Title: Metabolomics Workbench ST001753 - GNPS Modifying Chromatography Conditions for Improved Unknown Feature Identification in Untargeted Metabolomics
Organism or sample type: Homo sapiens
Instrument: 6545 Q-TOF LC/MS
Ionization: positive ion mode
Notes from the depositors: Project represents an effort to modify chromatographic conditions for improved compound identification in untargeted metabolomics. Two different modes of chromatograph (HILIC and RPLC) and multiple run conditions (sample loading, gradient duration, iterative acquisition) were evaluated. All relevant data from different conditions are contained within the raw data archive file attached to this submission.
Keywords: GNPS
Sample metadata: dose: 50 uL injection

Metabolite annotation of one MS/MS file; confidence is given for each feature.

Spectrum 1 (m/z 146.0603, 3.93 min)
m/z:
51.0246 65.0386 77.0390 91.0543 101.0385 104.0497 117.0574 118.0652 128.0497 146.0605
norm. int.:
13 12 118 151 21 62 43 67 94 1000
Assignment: C9H7NO, seen as [M+H]+. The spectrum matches 4-Hydroxyquinoline, O=c1cc[nH]c2ccccc12 (MSI level 2).

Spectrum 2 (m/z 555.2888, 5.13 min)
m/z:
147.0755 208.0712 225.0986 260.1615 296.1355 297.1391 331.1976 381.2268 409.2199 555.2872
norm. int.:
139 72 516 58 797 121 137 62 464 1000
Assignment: C23H39N8O8+; most likely C23H38N8O8 as [M+H]+. No structure assigned.
Possible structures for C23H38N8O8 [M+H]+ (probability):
- CCC(C)C(NC(=O)C(C)NC(=O)C(Cc1cnc[nH]1)NC(=O)C(N)CO)C(=O)NC(CCC(N)=O)C(=O)O (in silico) 17%
- CC(C)CC(NC(=O)C(C)NC(=O)C(Cc1cnc[nH]1)NC(=O)C(N)CO)C(=O)NC(CCC(N)=O)C(=O)O (in silico) 3%
- none of these 80%

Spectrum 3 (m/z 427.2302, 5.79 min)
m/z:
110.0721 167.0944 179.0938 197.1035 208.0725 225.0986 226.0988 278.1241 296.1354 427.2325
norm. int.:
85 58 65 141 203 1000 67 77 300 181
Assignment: Peaks explained: 296.1354 C12H18N5O4+, 225.0986 C9H13N4O3+. C18H31N6O6+; most likely C18H30N6O6 as [M+H]+. No structure assigned.
Possible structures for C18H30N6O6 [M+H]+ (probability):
- CC(C)CC(NC(=O)C(C)NC(=O)C(Cc1cnc[nH]1)NC(=O)C(N)CO)C(=O)O (in silico) 9%
- CCC(C)C(NC(=O)C(C)NC(=O)C(Cc1cnc[nH]1)NC(=O)C(N)CO)C(=O)O (in silico) 3%
- none of these 88%

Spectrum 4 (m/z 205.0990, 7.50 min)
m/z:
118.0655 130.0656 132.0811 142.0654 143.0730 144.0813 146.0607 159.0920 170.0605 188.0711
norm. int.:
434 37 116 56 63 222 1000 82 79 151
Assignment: Assigned ions: 146.0607 C9H8NO+, 118.0655 C8H8N+. Ion formula C11H13N2O2+; adduct and structure open.
Possible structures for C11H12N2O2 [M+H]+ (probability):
- Tryptophan, NC(Cc1c[nH]c2ccccc12)C(=O)O 22%
- none of these 78%

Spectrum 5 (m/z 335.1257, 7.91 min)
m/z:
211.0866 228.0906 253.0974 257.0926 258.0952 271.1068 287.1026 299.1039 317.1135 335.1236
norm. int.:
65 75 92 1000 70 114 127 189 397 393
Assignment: Main product ions: 317.1135 C16H17N2O5+, 287.1026 C15H15N2O4+, 271.1068 C15H15N2O3+, 257.0926 C14H13N2O3+. C16H19N2O6+; most likely C16H18N2O6 as [M+H]+. No structure assigned.

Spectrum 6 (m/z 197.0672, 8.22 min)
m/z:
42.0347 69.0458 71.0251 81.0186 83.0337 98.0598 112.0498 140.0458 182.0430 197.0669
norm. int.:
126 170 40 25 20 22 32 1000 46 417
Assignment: C7H9N4O3+; most likely C7H8N4O3 as [M+H]+. No structure assigned.
Possible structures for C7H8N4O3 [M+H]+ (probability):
- 1,7-dimethyluric acid, Cn1c(=O)[nH]c2[nH]c(=O)n(C)c2c1=O 12%
- none of these 88%

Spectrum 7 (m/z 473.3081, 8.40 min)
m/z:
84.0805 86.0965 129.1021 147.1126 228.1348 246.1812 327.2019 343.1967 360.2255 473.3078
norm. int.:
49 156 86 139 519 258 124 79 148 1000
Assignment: Assigned ions: 246.1812 C11H24N3O3+, 228.1348 C10H18N3O3+, 147.1126 C6H15N2O2+, 86.0965 C5H12N+. C21H41N6O6+; most likely C21H40N6O6 as [M+H]+. No structure assigned.
Possible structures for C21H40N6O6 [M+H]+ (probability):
- CCC(C)C(N)C(=O)NC(CC(N)=O)C(=O)NC(C(=O)NC(CCCCN)C(=O)O)C(C)C (in silico) 17%
- none of these 83%

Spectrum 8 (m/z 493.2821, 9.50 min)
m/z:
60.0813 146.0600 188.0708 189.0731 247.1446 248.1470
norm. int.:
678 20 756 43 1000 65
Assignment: Fragment formulas: 247.1446 C14H19N2O2+, 188.0708 C11H10NO2+, 60.0813 C3H10N+. Ion formula C28H37N4O4+; adduct and structure open.

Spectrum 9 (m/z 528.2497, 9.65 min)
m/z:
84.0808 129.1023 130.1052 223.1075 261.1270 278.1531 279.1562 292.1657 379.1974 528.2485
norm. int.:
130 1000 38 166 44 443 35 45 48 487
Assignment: Fragments: 223.1075 C11H15N2O3+, 129.1023 C6H13N2O+, 84.0808 C5H10N+. C23H38N5O7S+; most likely C23H37N5O7S as [M+H]+. No structure assigned.
Possible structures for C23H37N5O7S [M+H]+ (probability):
- CSCCC(NC(=O)C(CCCCN)NC(=O)C(Cc1ccc(O)cc1)NC(=O)C(N)CO)C(=O)O (in silico) 17%
- none of these 83%

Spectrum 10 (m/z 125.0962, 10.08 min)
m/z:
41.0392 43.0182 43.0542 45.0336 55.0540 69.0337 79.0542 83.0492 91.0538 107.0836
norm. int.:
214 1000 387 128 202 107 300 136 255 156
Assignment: Ion formula C8H13O+; adduct and structure open.

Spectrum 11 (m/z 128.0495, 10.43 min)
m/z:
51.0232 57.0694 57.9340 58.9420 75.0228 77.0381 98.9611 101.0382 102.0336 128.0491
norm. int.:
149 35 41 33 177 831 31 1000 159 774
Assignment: Assigned ions: 102.0336 C7H4N+, 101.0382 C8H5+, 51.0232 C4H3+. Ion formula C9H6N+; adduct and structure open.

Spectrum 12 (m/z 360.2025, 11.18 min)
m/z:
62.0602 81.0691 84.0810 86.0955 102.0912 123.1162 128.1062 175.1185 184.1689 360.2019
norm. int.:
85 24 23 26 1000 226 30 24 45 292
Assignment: C17H30NO7+; most likely C17H29NO7 as [M+H]+. No structure assigned.
Possible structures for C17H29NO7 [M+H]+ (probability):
- CC1(C)CC(OC(=O)CC(CC(=O)O)C(=O)O)CC(C)(C)N1CCO (in silico) 13%
- none of these 87%

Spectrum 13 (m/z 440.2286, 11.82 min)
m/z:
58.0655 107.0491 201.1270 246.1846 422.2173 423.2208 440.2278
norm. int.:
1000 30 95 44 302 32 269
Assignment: Fragments: 422.2173 C22H32NO7+, 58.0655 C3H8N+. Ion formula C22H34NO8+; adduct and structure open.

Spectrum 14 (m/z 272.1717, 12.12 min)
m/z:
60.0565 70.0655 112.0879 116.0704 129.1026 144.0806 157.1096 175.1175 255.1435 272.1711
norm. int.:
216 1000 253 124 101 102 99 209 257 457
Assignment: C11H22N5O3+; most likely C11H21N5O3 as [M+H]+. No structure assigned.
Possible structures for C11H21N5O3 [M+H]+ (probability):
- NC(N)=NCCCC(N)C(=O)N1CCCC1C(=O)O 20%
- Prolylarginine, N=C(N)NCCCC(NC(=O)C1CCCN1)C(=O)O 11%
- none of these 69%

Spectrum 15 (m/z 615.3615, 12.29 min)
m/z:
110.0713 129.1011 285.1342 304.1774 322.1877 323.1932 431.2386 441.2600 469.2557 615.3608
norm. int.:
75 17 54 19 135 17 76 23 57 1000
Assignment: C30H47N8O6+; most likely C30H46N8O6 as [M+H]+. No structure assigned. Class: Polypeptides.

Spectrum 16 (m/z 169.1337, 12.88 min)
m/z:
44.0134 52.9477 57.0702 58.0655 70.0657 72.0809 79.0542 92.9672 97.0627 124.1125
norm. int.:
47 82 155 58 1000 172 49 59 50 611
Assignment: Ion formula C9H17N2O+; adduct and structure open.
Possible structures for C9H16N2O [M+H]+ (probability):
- CC1(C)CNC(=O)C2CCCN21 7%
- CC1(C)CN2CCCC2C(=O)N1 (in silico) 7%
- CC(C)C1NC(=O)C2CCCN21 (in silico) 3%
- none of these 83%

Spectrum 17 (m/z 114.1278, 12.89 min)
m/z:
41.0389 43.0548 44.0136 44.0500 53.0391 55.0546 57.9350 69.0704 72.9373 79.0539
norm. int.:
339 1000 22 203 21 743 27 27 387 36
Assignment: Ion formula C7H16N+; adduct and structure open.

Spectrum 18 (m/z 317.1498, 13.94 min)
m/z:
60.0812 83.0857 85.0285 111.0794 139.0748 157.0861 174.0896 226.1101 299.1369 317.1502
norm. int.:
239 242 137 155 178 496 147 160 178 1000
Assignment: Peaks explained: 157.0861 C8H13O3+, 83.0857 C6H11+. Tentative composition C17H21N2O4+.

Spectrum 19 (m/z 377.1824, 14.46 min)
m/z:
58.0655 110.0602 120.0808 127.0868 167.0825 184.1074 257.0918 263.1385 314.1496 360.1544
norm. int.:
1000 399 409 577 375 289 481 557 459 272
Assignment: C18H25N4O5+; most likely C18H24N4O5 as [M+H]+. No structure assigned.

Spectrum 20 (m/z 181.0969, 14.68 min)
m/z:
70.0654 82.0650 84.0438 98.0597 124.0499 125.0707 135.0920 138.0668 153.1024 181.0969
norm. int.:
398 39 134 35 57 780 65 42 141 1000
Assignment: Ion formula C9H13N2O2+; adduct and structure open.

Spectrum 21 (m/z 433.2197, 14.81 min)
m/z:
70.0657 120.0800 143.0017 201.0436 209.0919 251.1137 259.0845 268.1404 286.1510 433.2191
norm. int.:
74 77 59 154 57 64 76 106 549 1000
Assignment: C20H29N6O5+; most likely C20H28N6O5 as [M+H]+. No structure assigned. Class: Polypeptides.
Possible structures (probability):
- N=C(N)NCCCC(NC(=O)C1CCC(=O)N1)C(=O)NC(Cc1ccccc1)C(=O)O as [M+H]+ (in silico) 14%
- Glu-Arg-Phe, NC(N)=NCCCC(NC(=O)C(N)CCC(=O)O)C(=O)NC(Cc1ccccc1)C(=O)O as [M+H-H2O]+ 4%
- none of these 82%

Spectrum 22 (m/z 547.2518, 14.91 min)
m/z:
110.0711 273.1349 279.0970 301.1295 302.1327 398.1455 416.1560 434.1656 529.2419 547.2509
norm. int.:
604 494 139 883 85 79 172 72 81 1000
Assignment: Main product ions: 301.1295 C15H17N4O3+, 273.1349 C14H17N4O2+, 110.0711 C5H8N3+. C25H35N6O8+; most likely C25H34N6O8 as [M+H]+. No structure assigned.
Possible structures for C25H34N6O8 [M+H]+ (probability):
- CCC(C)C(NC(=O)C(CC(=O)O)NC(=O)C(Cc1ccc(O)cc1)NC(=O)C(N)Cc1cnc[nH]1)C(=O)O (in silico) 11%
- CC(C)CC(NC(=O)C(CC(=O)O)NC(=O)C(Cc1ccc(O)cc1)NC(=O)C(N)Cc1cnc[nH]1)C(=O)O (in silico) 10%
- none of these 79%

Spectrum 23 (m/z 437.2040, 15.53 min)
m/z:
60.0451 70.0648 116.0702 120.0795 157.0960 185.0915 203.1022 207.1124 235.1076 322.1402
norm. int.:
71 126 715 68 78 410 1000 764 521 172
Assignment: Assigned ions: 322.1402 C15H20N3O5+, 235.1076 C12H15N2O3+, 207.1124 C11H15N2O2+, 203.1022 C8H15N2O4+, 185.0915 C8H13N2O3+, 116.0702 C5H10NO2+. C20H29N4O7+; most likely C20H28N4O7 as [M+H]+. No structure assigned.
Possible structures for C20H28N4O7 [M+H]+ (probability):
- NC(CO)C(=O)NC(Cc1ccccc1)C(=O)NC(CO)C(=O)N1CCCC1C(=O)O (in silico) 17%
- none of these 83%

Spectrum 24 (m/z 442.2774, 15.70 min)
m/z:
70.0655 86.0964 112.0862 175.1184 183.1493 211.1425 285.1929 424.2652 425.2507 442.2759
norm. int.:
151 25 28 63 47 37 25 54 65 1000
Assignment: C19H36N7O5+; most likely C19H35N7O5 as [M+H]+. No structure assigned.

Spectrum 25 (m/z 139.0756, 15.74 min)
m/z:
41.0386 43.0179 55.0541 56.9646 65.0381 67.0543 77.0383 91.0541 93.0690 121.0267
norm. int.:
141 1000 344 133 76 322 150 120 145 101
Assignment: Main product ions: 67.0543 C5H7+, 55.0541 C4H7+, 43.0179 C2H3O+. Ion formula C8H11O2+; adduct and structure open.

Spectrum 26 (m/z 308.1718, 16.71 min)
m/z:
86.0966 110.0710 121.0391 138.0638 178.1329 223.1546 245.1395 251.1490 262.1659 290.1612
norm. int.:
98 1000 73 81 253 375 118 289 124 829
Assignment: C14H22N5O3+; most likely C14H21N5O3 as [M+H]+. No structure assigned.
Possible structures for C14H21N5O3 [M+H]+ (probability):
- CC(C)CC1NC(=O)CNC(=O)C(Cc2cnc[nH]2)NC1=O (in silico) 11%
- CC(C)CC1NC(=O)C(Cc2cnc[nH]2)NC(=O)CNC1=O (in silico) 9%
- none of these 80%

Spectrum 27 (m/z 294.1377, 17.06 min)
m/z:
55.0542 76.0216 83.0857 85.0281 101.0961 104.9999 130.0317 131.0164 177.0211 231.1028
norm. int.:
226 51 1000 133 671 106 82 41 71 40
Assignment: Peaks explained: 130.0317 C5H8NOS+, 104.9999 C3H5O2S+, 101.0961 C6H13O+, 85.0281 C4H5O2+, 83.0857 C6H11+, 55.0542 C4H7+. Ion formula C12H24NO5S+; adduct and structure open. Class: Carboxylic acids and derivatives.

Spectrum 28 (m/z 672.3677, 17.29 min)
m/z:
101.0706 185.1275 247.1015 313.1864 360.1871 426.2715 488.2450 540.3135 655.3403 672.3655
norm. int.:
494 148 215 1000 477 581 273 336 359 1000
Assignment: Assigned ions: 655.3403 C28H47N8O10+, 540.3135 C24H42N7O7+, 426.2715 C20H36N5O5+, 101.0706 C4H9N2O+. C28H50N9O10+; most likely C28H49N9O10 as [M+H]+. No structure assigned.

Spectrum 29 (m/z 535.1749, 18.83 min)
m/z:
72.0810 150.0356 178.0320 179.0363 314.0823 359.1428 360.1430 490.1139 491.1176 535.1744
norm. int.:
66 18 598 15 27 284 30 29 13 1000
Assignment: C25H31N2O9S+; most likely C25H30N2O9S as [M+H]+. No structure assigned.
Possible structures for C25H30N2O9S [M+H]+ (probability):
- CN(C)CCN1C(=O)C(OC2OC(C(=O)O)C(O)C(O)C2O)C(c2ccc(O)cc2)Sc2ccccc21 (in silico) 16%
- none of these 84%

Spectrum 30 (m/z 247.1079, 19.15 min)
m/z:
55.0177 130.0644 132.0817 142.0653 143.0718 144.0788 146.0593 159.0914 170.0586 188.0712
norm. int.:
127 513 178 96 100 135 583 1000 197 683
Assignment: Fragments: 188.0712 C11H10NO2+, 159.0914 C10H11N2+. [M+H]+, C13H14N2O3, CC(O)=NC(Cc1c[nH]c2ccccc12)C(=O)O, N-Acetyltryptophan [level 2]

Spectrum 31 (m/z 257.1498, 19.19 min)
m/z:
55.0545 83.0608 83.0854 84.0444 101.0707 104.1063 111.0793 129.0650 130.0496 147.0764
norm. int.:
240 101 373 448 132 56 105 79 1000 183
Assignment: C12H21N2O4+; most likely C12H20N2O4 as [M+H]+. No structure assigned. Class: Carboxylic acids and derivatives.
Possible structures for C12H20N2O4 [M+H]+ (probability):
- N(2)-[(2E)-3-methylhex-2-enoyl]-glutamine, CCCC(C)=CC(=O)NC(CCC(N)=O)C(=O)O 17%
- 5-amino-2-(hept-2-enoylamino)-5-oxopentanoic acid, CCCCC=CC(=O)NC(CCC(N)=O)C(=O)O (in silico) 6%
- none of these 77%

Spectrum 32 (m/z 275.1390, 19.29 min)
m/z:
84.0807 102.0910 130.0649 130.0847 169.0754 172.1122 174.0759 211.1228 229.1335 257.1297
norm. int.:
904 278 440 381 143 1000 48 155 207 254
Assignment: C15H19N2O3+; most likely C15H18N2O3 as [M+H]+. No structure assigned.
Possible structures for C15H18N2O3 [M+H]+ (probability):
- CC(C)C(NCC(=O)c1c[nH]c2ccccc12)C(=O)O (in silico) 12%
- none of these 88%

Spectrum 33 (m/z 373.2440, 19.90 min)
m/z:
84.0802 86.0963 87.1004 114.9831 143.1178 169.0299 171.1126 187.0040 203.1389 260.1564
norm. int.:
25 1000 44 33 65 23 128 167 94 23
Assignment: Fragments: 203.1389 C9H19N2O3+, 171.1126 C8H15N2O2+, 86.0963 C5H12N+. C17H33N4O5+; most likely C17H32N4O5 as [M+H]+. No structure assigned.
Possible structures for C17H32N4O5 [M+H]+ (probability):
- CCC(C)C(NC(=O)CN)C(=O)NC(CC(C)C)C(=O)NC(C)C(=O)O 7%
- CCC(C)C(NC(=O)C(C)NC(=O)C(NC(=O)CN)C(C)CC)C(=O)O (in silico) 5%
- none of these 88%

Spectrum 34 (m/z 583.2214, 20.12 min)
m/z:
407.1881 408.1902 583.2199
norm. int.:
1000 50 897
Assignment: C22H40NaO16+; most likely C22H40O16 as [M+Na]+. No structure assigned. Another ion of the same compound would help confirm this.

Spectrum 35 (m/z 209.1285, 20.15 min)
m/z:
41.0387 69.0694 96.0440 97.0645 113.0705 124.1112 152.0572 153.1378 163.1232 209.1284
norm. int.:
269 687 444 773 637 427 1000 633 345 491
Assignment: Fragment formulas: 153.1378 C9H17N2+, 124.1112 C8H14N+, 113.0705 C5H9N2O+, 97.0645 C6H9O+, 96.0440 C5H6NO+, 69.0694 C5H9+. Tentative composition C11H17N2O2+.

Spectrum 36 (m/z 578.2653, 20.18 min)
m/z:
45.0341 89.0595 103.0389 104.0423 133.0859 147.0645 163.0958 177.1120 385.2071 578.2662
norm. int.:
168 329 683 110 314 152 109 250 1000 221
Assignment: C22H44NO16+; most likely C22H40O16 as [M+NH4]+. No structure assigned.
Possible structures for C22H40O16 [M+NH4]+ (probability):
- O=C(COCCOCCOCCOCCOCCOCCOCCO)OC1OC(C(=O)O)C(O)C(O)C1O (in silico) 14%
- none of these 86%

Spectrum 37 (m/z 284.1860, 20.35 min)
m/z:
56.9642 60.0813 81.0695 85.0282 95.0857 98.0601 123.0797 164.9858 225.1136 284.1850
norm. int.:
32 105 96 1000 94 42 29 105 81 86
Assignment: Fragments: 85.0282 C4H5O2+, 81.0695 C6H9+, 60.0813 C3H10N+. Ion formula C15H26NO4+; adduct and structure open.

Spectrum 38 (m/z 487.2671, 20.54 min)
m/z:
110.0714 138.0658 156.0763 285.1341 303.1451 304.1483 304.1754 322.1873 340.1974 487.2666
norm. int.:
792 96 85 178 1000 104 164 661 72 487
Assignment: C24H35N6O5+; most likely C24H34N6O5 as [M+H]+. No structure assigned.
Possible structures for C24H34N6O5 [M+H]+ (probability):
- CC(C)CC(NC(=O)C(C)N)C(=O)NC(Cc1cnc[nH]1)C(=O)NC(Cc1ccccc1)C(=O)O (in silico) 15%
- CCC(C)C(NC(=O)C(C)N)C(=O)NC(Cc1cnc[nH]1)C(=O)NC(Cc1ccccc1)C(=O)O (in silico) 6%
- none of these 79%
